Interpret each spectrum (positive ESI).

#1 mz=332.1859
strong (>30%): 95.086 [C7H11+] 107.086 [C8H11+] 109.102 [C8H13+] 113.060 [C6H9O2+] 116.071 [C5H10NO2+] 156.066 [C7H10NO3+] 332.189 [C19H26NO4+ (precursor)]
medium (5-30%): 81.070 [C6H9+] 93.070 [C7H9+] 105.070 [C8H9+] 119.086 [C9H11+] 188.092 [C8H14NO4+] 199.189 210.150 [C12H20NO2+] 265.144 [C15H21O4+ loss of C4H5N] 283.117 290.160 297.172 [C19H23NO2+•]
What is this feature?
Ion formula C19H26NO4+; adduct and structure open. Observed at 7.5 min.

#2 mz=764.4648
strong (>30%): 87.044 [C4H7O2+] 89.060 [C4H9O2+] 99.044 [C5H7O2+] 131.071 [C6H11O3+]
medium (5-30%): 81.070 [C6H9+] 99.080 [C6H11O+] 117.055 [C5H9O3+] 131.034 [C5H7O4+] 133.086 175.097 [C8H15O4+] 177.113 [C8H17O4+]
What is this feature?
Likely formula C34H66O17 ([M+NH4]+, ion C34H70NO17+). Observed at 7.7 min.
Candidates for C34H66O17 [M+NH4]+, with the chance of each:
  COC(=O)CCOCCOCCOCCOCCOCCOCCOCCOCCOCCOCCOCCOCCOCC(=O)OC(C)(C)C 0.16
  C=COCCOCCOCCOCCOCCOCCOCCOCCOCCOCCOCCOCCOCCOCCOCCC(=O)OC (in silico) 0.07
  not listed 0.77

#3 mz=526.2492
strong (>30%): 129.018 [C5H5O4+] 139.003 157.013 [C6H5O5+] 185.081 [C9H13O4+]
medium (5-30%): 81.034 [C5H5O+] 85.029 [C4H5O2+] 87.044 [C4H7O2+] 89.060 [C4H9O2+] 97.029 [C5H5O2+] 99.044 [C5H7O2+] 109.028 [C6H5O2+] 127.039 [C6H7O3+] 131.070 [C6H11O3+] 145.050 [C6H9O4+] 187.060 [C8H11O5+] 213.076 [C10H13O5+] 259.154 [C13H23O5+] 447.349
Which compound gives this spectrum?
Likely formula C22H36O13 ([M+NH4]+, ion C22H40NO13+). Observed at 7.8 min.

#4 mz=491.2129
strong (>30%): 129.018 [C5H5O4+] 157.013 [C6H5O5+] 185.081 [C9H13O4+]
medium (5-30%): 81.034 [C5H5O+] 85.029 [C4H5O2+] 89.060 [C4H9O2+] 99.044 [C5H7O2+] 127.039 [C6H7O3+] 139.003 187.060 [C8H11O5+]
weak (<5%): 81.070 [C6H9+] 97.028 [C5H5O2+] 109.029 [C6H5O2+] 213.076 [C10H13O5+]
Best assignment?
Likely formula C22H34O12 ([M+H]+, ion C22H35O12+). Observed at 8.0 min.

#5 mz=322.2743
strong (>30%): 101.060 [C5H9O2+] 118.086 [C5H12NO2+] 130.086 [C6H12NO2+] 184.133 [C10H18NO2+] 186.149 [C10H20NO2+] 252.196 [C15H26NO2+ loss of C5H10] 254.212 [C15H28NO2+ loss of C5H8] 322.274 [C20H36NO2+ (precursor)]
medium (5-30%): 84.081 [C5H10N+] 98.060 [C5H8NO+] 116.071 [C5H10NO2+] 166.159 [C11H20N+] 198.149 [C11H20NO2+]
weak (<5%): 84.045 [C4H6NO+] 152.107 [C9H14NO+]
Identity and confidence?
Ion formula C20H36NO2+; adduct and structure open. Observed at 8.0 min.

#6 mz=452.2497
strong (>30%): 115.076 [C6H11O2+]
medium (5-30%): 129.018 [C5H5O4+] 157.013 [C6H5O5+] 183.066 [C9H11O4+] 185.081 [C9H13O4+] 311.164 385.161 403.174 417.184 435.200
weak (<5%): 357.171 371.185
Which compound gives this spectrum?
Likely formula C20H34O10 ([M+NH4]+, ion C20H38NO10+). Class: Carboxylic acids and derivatives. Observed at 8.0 min.

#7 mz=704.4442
strong (>30%): 229.144 [C12H21O4+]
medium (5-30%): 89.060 [C4H9O2+] 97.101 [C7H13+] 125.096 [C8H13O+] 133.086
Which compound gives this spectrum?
Likely formula C32H62O15 ([M+NH4]+, ion C32H66NO15+). Observed at 8.1 min.
Candidates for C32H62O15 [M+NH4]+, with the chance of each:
  COC(=O)CCCCCCCC(=O)OCCOCCOCCOCCOCCOCCOCCOCCOCCOCCOCCO (in silico) 0.16
  not listed 0.84

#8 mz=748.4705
strong (>30%): 229.144 [C12H21O4+]
medium (5-30%): 87.044 [C4H7O2+] 89.060 [C4H9O2+] 97.101 [C7H13+] 125.096 [C8H13O+] 133.086
weak (<5%): 215.128 [C11H19O4+]
Identity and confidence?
Likely formula C34H66O16 ([M+NH4]+, ion C34H70NO16+). Observed at 8.2 min.
Candidates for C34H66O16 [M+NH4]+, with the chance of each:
  COC(=O)CCCCCCCC(=O)OCCOCCOCCOCCOCCOCCOCCOCCOCCOCCOCCOCCO (in silico) 0.09
  O=C(O)CCCCCCCCC(=O)OCCOCCOCCOCCOCCOCCOCCOCCOCCOCCOCCOCCO (in silico) 0.03
  not listed 0.88

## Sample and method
Source given for the study: environmental samples
Acquired on: Q Exactive
Preparation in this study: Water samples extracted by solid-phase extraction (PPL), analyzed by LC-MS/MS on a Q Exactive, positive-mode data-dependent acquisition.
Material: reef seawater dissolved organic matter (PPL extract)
Setting: coral reef, Moorea
Extract: solid-phase extraction (PPL)
Title: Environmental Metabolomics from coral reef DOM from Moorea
